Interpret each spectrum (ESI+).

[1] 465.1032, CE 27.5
strong (>33%): 303.050 [C15H11O7+]
weak (<8%): 61.029 [C2H5O2+], 85.029 [C4H5O2+], 91.040 [C3H7O3+], 97.029 [C5H5O2+], 137.024 [C7H5O3+], 153.018 [C7H5O4+], 165.019 [C8H5O4+], 229.050 [C13H9O4+], 257.044 [C14H9O5+]
Which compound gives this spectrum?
Level 2: Hyperoside | C21H20O12 | [M+H]+ | OC1C(Oc2c(-c3ccc(O)c(O)c3)oc3cc(O)cc(O)c3c2=O)OC(CO)C(O)C1O The isomer Isoquercitroside (O=c1c(OC2OC(C(O)CO)C(O)C2O)c(-c2ccc(O)c(O)c2)oc2cc(O)cc(O)c12) fits about as well.

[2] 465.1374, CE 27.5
strong (>33%): 465.138 [C20H26NaO11+ precursor]
medium (8-33%): 216.076 [C11H13NaO3+•], 303.050, 421.147 [C19H26NaO9+ loss of CO2]
weak (<8%): 81.071 [C6H9+], 85.029 [C4H5O2+], 93.071 [C7H9+], 95.086 [C7H11+], 105.070 [C8H9+], 107.086 [C8H11+], 123.044 [C7H7O2+], 217.084 [C11H14NaO3+], 271.042 [C9H12NaO8+], 379.136 [C17H24NaO8+ loss of C3H2O3]
Identity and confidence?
C20H26NaO11+; most likely C20H26O11 as [M+Na]+. No structure assigned. Estimated probability 0.97.

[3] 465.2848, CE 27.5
strong (>33%): 67.055 [C5H7+], 79.055 [C6H7+], 81.034 [C5H5O+], 81.071 [C6H9+], 91.055 [C7H7+], 93.070 [C7H9+], 95.050 [C6H7O+], 107.086 [C8H11+], 135.117 [C10H15+], 193.122 [C12H17O2+], 211.133 [C12H19O3+], 465.285 [C26H41O7+ precursor]
medium (8-33%): 55.055 [C4H7+], 105.070 [C8H9+]
Identity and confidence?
The ion is C26H41O7+. Estimated probability 0.96.

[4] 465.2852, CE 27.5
strong (>33%): 67.055 [C5H7+], 79.055 [C6H7+], 81.034 [C5H5O+], 81.071 [C6H9+], 91.055 [C7H7+], 93.071 [C7H9+], 95.050 [C6H7O+], 107.086 [C8H11+], 135.117 [C10H15+], 193.123 [C12H17O2+], 211.133 [C12H19O3+], 465.286 [C26H41O7+ precursor]
medium (8-33%): 55.055 [C4H7+], 105.070 [C8H9+]
Best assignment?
The ion is C26H41O7+. Estimated probability 0.96.

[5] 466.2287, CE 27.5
strong (>33%): 90.056 [C3H8NO2+], 202.108 [C9H16NO4+], 328.139, 364.161 [C15H26NO9+]
medium (8-33%): 72.045 [C3H6NO+], 85.029 [C4H5O2+], 109.029 [C6H5O2+], 116.035 [C4H6NO3+], 124.076 [C7H10NO+], 127.039 [C6H7O3+], 142.087 [C7H12NO2+], 184.097 [C9H14NO3+], 220.118 [C9H18NO5+], 262.129 [C11H20NO6+]
Annotation?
C20H36NO11+; most likely C20H35NO11 as [M+H]+. No structure assigned. Estimated probability 0.95.

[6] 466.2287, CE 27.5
strong (>33%): 107.050 [C7H7O+], 163.076 [C10H11O2+], 167.070 [C9H11O3+], 213.112 [C11H17O4+], 287.149 [C14H23O6+]
medium (8-33%): 135.081 [C9H11O+], 195.102 [C11H15O3+], 303.050, 304.053
weak (<8%): 79.055 [C6H7+], 85.029 [C4H5O2+], 103.055 [C8H7+], 105.070 [C8H9+], 211.097 [C11H15O4+]
Which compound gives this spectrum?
C20H36NO11+; most likely C20H32O11 as [M+NH4]+. No structure assigned. Estimated probability 0.99.

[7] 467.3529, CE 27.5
strong (>33%): 57.071 [C4H9+], 67.055 [C5H7+], 81.071 [C6H9+], 95.086 [C7H11+], 105.071 [C8H9+], 107.086 [C8H11+], 109.102 [C8H13+], 119.086 [C9H11+], 121.102 [C9H13+], 133.101 [C10H13+], 175.148 [C13H19+], 201.164 [C15H21+], 407.331 [C29H43O+ loss of C2H4O2]
medium (8-33%): 449.343 [C31H45O2+ loss of H2O]
Annotation?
The ion is C31H47O3+. Estimated probability 1.00.

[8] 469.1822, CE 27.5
strong (>33%): 307.129 [C15H19N2O5+]
medium (8-33%): 178.086 [C10H12NO2+], 247.108 [C13H15N2O3+], 265.119 [C13H17N2O4+], 289.119 [C15H17N2O4+], 451.172 [C21H27N2O9+ loss of H2O]
weak (<8%): 85.029, 135.081, 202.086, 206.082 [C11H12NO3+], 219.113, 229.098 [C13H13N2O2+], 230.081, 469.182 [C21H29N2O10+ precursor]
Best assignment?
C21H29N2O10+; most likely C21H28N2O10 as [M+H]+. No structure assigned. Estimated probability 0.78.

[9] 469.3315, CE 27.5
strong (>33%): 469.332 [C30H45O4+ precursor]
medium (8-33%): 81.071 [C6H9+], 93.070 [C7H9+], 95.086 [C7H11+], 105.070 [C8H9+], 107.086 [C8H11+], 119.086 [C9H11+], 121.101 [C9H13+], 133.101 [C10H13+], 135.117 [C10H15+], 175.148 [C13H19+], 187.148 [C14H19+], 423.327 [C29H43O2+ loss of CH2O2], 451.322 [C30H43O3+ loss of H2O]
Identity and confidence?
C30H45O4+; most likely C30H44O4 as [M+H]+. No structure assigned. Estimated probability 0.79.
Possible structures for C30H44O4 [M+H]+ (probability): CC1(C(=O)O)CCC2(C)CCC3(C)C(=C2C1)CC(=O)C1C2(C)CCC(=O)C(C)(C)C2CCC13C, p=0.08; CC1(C)CCC23CCC4(C)C(CCC5C6(C)CC(=O)C(=O)C(C)(C)C6CCC54C)C2C1OC3=O, p=0.03; not listed, p=0.89

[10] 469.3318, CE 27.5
strong (>33%): 469.332 [C30H45O4+ precursor]
medium (8-33%): 81.071 [C6H9+], 93.071 [C7H9+], 95.086 [C7H11+], 105.070 [C8H9+], 107.086 [C8H11+], 119.086 [C9H11+], 121.101 [C9H13+], 133.101 [C10H13+], 135.117 [C10H15+], 173.133 [C13H17+], 175.148 [C13H19+], 423.327 [C29H43O2+ loss of CH2O2], 451.322 [C30H43O3+ loss of H2O]
Annotation?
C30H45O4+; most likely C30H44O4 as [M+H]+. No structure assigned. Estimated probability 0.81.

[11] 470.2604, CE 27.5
strong (>33%): 81.071 [C6H9+], 159.138 [C9H19O2+]
medium (8-33%): 57.034 [C3H5O+], 67.055 [C5H7+], 69.034 [C4H5O+], 73.029 [C3H5O2+], 85.029 [C4H5O2+], 97.029 [C5H5O2+], 115.039 [C5H7O3+], 123.117 [C9H15+], 127.039 [C6H7O3+], 133.050 [C5H9O4+], 145.050 [C6H9O4+]
weak (<8%): 55.055 [C4H7+]
Which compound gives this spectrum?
C20H40NO11+; most likely C20H36O11 as [M+NH4]+. No structure assigned. Estimated probability 0.93.

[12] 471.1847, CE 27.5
strong (>33%): 471.184 [C20H32NaO11+ precursor]
medium (8-33%): 234.086 [C11H15NaO4+•]
weak (<8%): 83.011 [C2H4NaO2+], 95.011 [C3H4NaO2+], 113.021 [C3H6NaO3+], 185.042 [C6H10NaO5+], 189.053 [C9H10NaO3+], 201.037 [C6H10NaO6+], 203.053 [C6H12NaO6+], 219.063 [C10H12NaO4+], 235.095 [C11H16NaO4+], 259.079 [C9H16NaO7+], 277.105 [C13H18NaO5+], 441.174 [C19H30NaO10+ loss of CH2O]
What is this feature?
C20H32NaO11+; most likely C20H32O11 as [M+Na]+. No structure assigned. Class: Benzene and substituted derivatives. Estimated probability 1.00.
Possible structures for C20H32O11 [M+Na]+ (probability): COc1cc(CCCO)cc(OC)c1OC(CO)COC1OC(CO)C(O)C(O)C1O (in silico), p=0.19; COc1cc(OC(CO)COC2OC(CO)C(O)C(O)C2O)c(OC)cc1CCCO, p=0.13; not listed, p=0.68

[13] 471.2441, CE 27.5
strong (>33%): 71.050 [C4H7O+], 72.082, 81.071 [C6H9+], 141.127 [C9H17O+], 159.138 [C9H19O2+], 177.149 [C9H21O3+], 203.034 [C11H7O4+], 309.145
medium (8-33%): 67.055 [C5H7+], 85.029 [C4H5O2+], 85.066 [C5H9O+], 153.018 [C7H5O4+], 154.086, 454.149
Annotation?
C20H39O12+; most likely C20H38O12 as [M+H]+. No structure assigned. Estimated probability 0.94.

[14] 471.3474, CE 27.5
strong (>33%): 175.148 [C13H19+], 219.175 [C15H23O+], 471.348 [C30H47O4+ precursor]
medium (8-33%): 95.086 [C7H11+], 105.070 [C8H9+], 107.086 [C8H11+], 119.086 [C9H11+], 123.081 [C8H11O+], 133.101 [C10H13+], 147.117 [C11H15+], 173.133 [C13H17+], 201.164 [C15H21+], 425.342 [C29H45O2+ loss of CH2O2], 453.338 [C30H45O3+ loss of H2O]
What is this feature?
The ion is C30H47O4+. Class: Prenol lipids. Estimated probability 0.99.

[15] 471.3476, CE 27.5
strong (>33%): 81.071 [C6H9+], 93.071 [C7H9+], 95.086 [C7H11+], 105.070 [C8H9+], 107.086 [C8H11+], 119.086 [C9H11+], 121.102 [C9H13+], 133.101 [C10H13+], 145.101 [C11H13+], 191.180 [C14H23+], 199.149 [C15H19+], 203.180 [C15H23+], 471.348 [C30H47O4+ precursor]
medium (8-33%): 159.117 [C12H15+]
Which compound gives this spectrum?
The ion is C30H47O4+. Estimated probability 1.00.

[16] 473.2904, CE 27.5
strong (>33%): 67.055 [C5H7+], 79.055 [C6H7+], 81.034 [C5H5O+], 81.071 [C6H9+], 91.055 [C7H7+], 93.071 [C7H9+], 95.050 [C6H7O+], 105.070 [C8H9+], 119.086 [C9H11+], 473.289 [C28H41O6+ precursor]
medium (8-33%): 95.086 [C7H11+], 129.070 [C10H9+], 147.117 [C11H15+], 193.123 [C12H17O2+]
Annotation?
The ion is C28H41O6+. Estimated probability 0.98.

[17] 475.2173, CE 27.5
strong (>33%): 107.086 [C8H11+], 121.102 [C9H13+], 191.143 [C13H19O+], 209.154 [C13H21O2+], 227.164 [C13H23O3+]
medium (8-33%): 69.034 [C4H5O+], 85.029 [C4H5O2+], 95.086 [C7H11+], 109.102 [C8H13+], 137.096 [C9H13O+], 149.133 [C11H17+], 151.112 [C10H15O+], 167.107 [C10H15O2+], 173.133 [C13H17+]
What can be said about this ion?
The ion is C22H35O11+. Estimated probability 0.99.

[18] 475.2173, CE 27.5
strong (>33%): 107.086 [C8H11+], 121.101 [C9H13+], 191.143 [C13H19O+], 209.154 [C13H21O2+], 227.164 [C13H23O3+]
medium (8-33%): 69.034 [C4H5O+], 85.029 [C4H5O2+], 109.102 [C8H13+], 137.096 [C9H13O+], 149.133 [C11H17+], 151.112 [C10H15O+], 167.107 [C10H15O2+], 173.133 [C13H17+], 475.215 [C22H35O11+ precursor]
Best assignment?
C22H35O11+; most likely C22H34O11 as [M+H]+. No structure assigned. Estimated probability 0.97.

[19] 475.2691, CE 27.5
strong (>33%): 383.222 [C24H31O4+ loss of C3H8O3], 457.259 [C27H37O6+ loss of H2O], 475.270 [C27H39O7+ precursor]
medium (8-33%): 55.055 [C4H7+], 67.055 [C5H7+], 79.055 [C6H7+], 81.071 [C6H9+], 91.055 [C7H7+], 93.071 [C7H9+], 95.086 [C7H11+], 97.102 [C7H13+], 161.060 [C10H9O2+], 289.143 [C17H21O4+], 401.233 [C24H33O5+ loss of C3H6O2]
Best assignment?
The ion is C27H39O7+. Estimated probability 0.97.

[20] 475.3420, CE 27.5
strong (>33%): 93.070 [C7H9+], 95.086 [C7H11+], 107.086 [C8H11+], 119.086 [C9H11+], 121.101 [C9H13+], 135.117 [C10H15+], 163.148 [C12H19+], 457.331 [C29H45O4+ loss of H2O]
medium (8-33%): 81.071 [C6H9+], 105.070 [C8H9+], 109.102 [C8H13+], 175.148 [C13H19+], 429.336 [C28H45O3+ loss of CH2O2], 475.341 [C29H47O5+ precursor]
Annotation?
The ion is C29H47O5+. Class: Prenol lipids. Estimated probability 1.00.

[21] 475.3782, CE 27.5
strong (>33%): 69.071 [C5H9+], 81.071 [C6H9+], 93.070 [C7H9+], 95.086 [C7H11+], 107.086 [C8H11+], 109.102 [C8H13+], 119.086 [C9H11+], 121.102 [C9H13+], 123.117 [C9H15+], 251.047, 363.171, 427.358 [C29H47O2+ loss of CH4O2], 439.358 [C30H47O2+ loss of 2 H2O], 457.368 [C30H49O3+ loss of H2O]
What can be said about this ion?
The ion is C30H51O4+. Estimated probability 0.99.

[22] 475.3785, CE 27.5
strong (>33%): 95.086 [C7H11+], 109.102 [C8H13+], 187.148 [C14H19+], 189.164 [C14H21+], 205.195, 421.347 [C30H45O+ loss of 3 H2O]
medium (8-33%): 81.071 [C6H9+], 107.086 [C8H11+], 119.086 [C9H11+], 121.102 [C9H13+], 133.101 [C10H13+], 149.133 [C11H17+], 173.133 [C13H17+], 439.359 [C30H47O2+ loss of 2 H2O]
Best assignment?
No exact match. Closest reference: Panaxatriol, CC1(C)CCCC(C)(C2CCC3(C)C2C(O)CC2C4(C)CCC(O)C(C)(C)C4C(O)CC23C)O1 ([M+H-H2O]+ 459.3833), shifted by +15.9949 (+O). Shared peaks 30, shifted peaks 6. Ion formula C30H51O4+. Likely change: an extra oxygen (hydroxylated or oxidized form). The link is tentative.

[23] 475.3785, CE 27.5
strong (>33%): 81.071 [C6H9+], 95.086 [C7H11+], 105.070 [C8H9+], 107.086 [C8H11+], 119.086 [C9H11+], 175.148 [C13H19+], 191.180 [C14H23+], 209.190 [C14H25O+]
medium (8-33%): 109.102 [C8H13+], 121.101 [C9H13+], 133.101 [C10H13+], 135.117 [C10H15+], 231.174 [C16H23O+], 249.185 [C16H25O2+]
What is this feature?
The ion is C30H51O4+. Estimated probability 0.99.

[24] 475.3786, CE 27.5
strong (>33%): 81.071 [C6H9+], 93.071 [C7H9+], 95.086 [C7H11+], 107.086 [C8H11+], 109.102 [C8H13+], 119.086 [C9H11+], 121.101 [C9H13+], 133.101 [C10H13+], 135.117 [C10H15+], 189.164 [C14H21+], 191.180 [C14H23+], 209.190, 249.185 [C16H25O2+]
medium (8-33%): 105.070 [C8H9+]
Identity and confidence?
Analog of Allobetulin (CC1(C)CCC23CCC4(C)C(CCC5C6(C)CCC(O)C(C)(C)C6CCC54C)C2C1OC3); mass difference +31.9898, +O2. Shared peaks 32, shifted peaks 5. Ion C30H51O4+, neutral C30H50O4. Reads as two more oxygens. The formula is firmer than the structure.

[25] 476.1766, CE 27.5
strong (>33%): 105.070 [C8H9+], 133.065 [C9H9O+], 161.060 [C10H9O2+], 193.086 [C11H13O3+]
medium (8-33%): 69.034 [C4H5O+], 85.029 [C4H5O2+], 97.029 [C5H5O2+], 115.054 [C9H7+], 127.039 [C6H7O3+]
weak (<8%): 81.034 [C5H5O+], 87.008 [C3H3O3+], 105.019 [C3H5O4+], 109.029 [C6H5O2+], 145.050 [C6H9O4+]
What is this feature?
C20H30NO12+; most likely C20H26O12 as [M+NH4]+. No structure assigned. Estimated probability 0.99.
Possible structures for C20H26O12 [M+NH4]+ (probability): COc1cc(C=CCO)cc(OC)c1OC1OC(COC(=O)CC(=O)O)C(O)C(O)C1O (in silico), p=0.20; not listed, p=0.80

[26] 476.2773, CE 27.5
strong (>33%): 62.061 [C2H8NO+], 335.258 [C21H35O3+]
medium (8-33%): 55.055 [C4H7+], 67.055 [C5H7+], 79.055 [C6H7+], 81.071 [C6H9+], 91.055 [C7H7+], 93.070 [C7H9+], 95.086 [C7H11+], 107.086 [C8H11+], 109.102 [C8H13+], 304.264 [C20H34NO+], 458.265, 476.276 [C23H43NO7P+ precursor]
Best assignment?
[M+H]+ of LPE 18:3, C23H42NO7P (rule-based lipid annotation).

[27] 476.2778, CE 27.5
strong (>33%): 335.258 [C21H35O3+]
medium (8-33%): 67.055 [C5H7+], 79.055 [C6H7+], 81.071 [C6H9+], 93.071 [C7H9+], 95.086 [C7H11+]
weak (<8%): 55.055 [C4H7+], 57.034 [C3H5O+], 69.071 [C5H9+], 91.055 [C7H7+], 105.070 [C8H9+], 107.086 [C8H11+], 109.102 [C8H13+], 121.102 [C9H13+]
Identity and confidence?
lysophosphatidylethanolamine; LPE 18:3; C23H42NO7P; [M+H]+.

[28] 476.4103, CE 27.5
strong (>33%): 69.071 [C5H9+], 81.071 [C6H9+], 93.071 [C7H9+], 95.086 [C7H11+], 105.070 [C8H9+], 107.086 [C8H11+], 109.102 [C8H13+], 119.086 [C9H11+], 121.101 [C9H13+], 123.117 [C9H15+], 135.117 [C10H15+]
medium (8-33%): 67.055 [C5H7+], 133.102 [C10H13+], 147.117 [C11H15+]
Annotation?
C30H54NO3+; most likely C30H50O3 as [M+NH4]+. No structure assigned. Estimated probability 0.94.

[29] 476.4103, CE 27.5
strong (>33%): 69.071 [C5H9+], 81.071 [C6H9+], 93.070 [C7H9+], 95.086 [C7H11+], 105.070 [C8H9+], 107.086 [C8H11+], 109.101 [C8H13+], 119.086 [C9H11+], 121.102 [C9H13+]
medium (8-33%): 67.055 [C5H7+], 79.055 [C6H7+], 131.086 [C10H11+], 133.101 [C10H13+], 149.133 [C11H17+]
Annotation?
C30H54NO3+; most likely C30H50O3 as [M+NH4]+. No structure assigned. Class: Prenol lipids. Estimated probability 0.91.

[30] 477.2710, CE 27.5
strong (>33%): 86.097 [C5H12N+], 160.076 [C10H10NO+], 206.081 [C11H12NO3+], 223.108 [C11H15N2O3+], 336.192 [C17H26N3O4+]
medium (8-33%): 69.071 [C5H9+], 177.102 [C10H13N2O+], 189.055 [C11H9O3+], 291.170 [C16H23N2O3+], 319.165 [C17H23N2O4+], 364.186 [C18H26N3O5+], 432.249 [C23H34N3O5+ loss of CH3NO], 449.276 [C23H37N4O5+ loss of CO], 477.272 [C24H37N4O6+ precursor]
Best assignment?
C24H37N4O6+; most likely C24H36N4O6 as [M+H]+. No structure assigned. Estimated probability 0.97.

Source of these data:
Species named by the depositors: Camellia sinensis
Instrument: Q Exactive
Title: Reference metabolome of Camellia sinensis, several tissues, redundant spectra removed
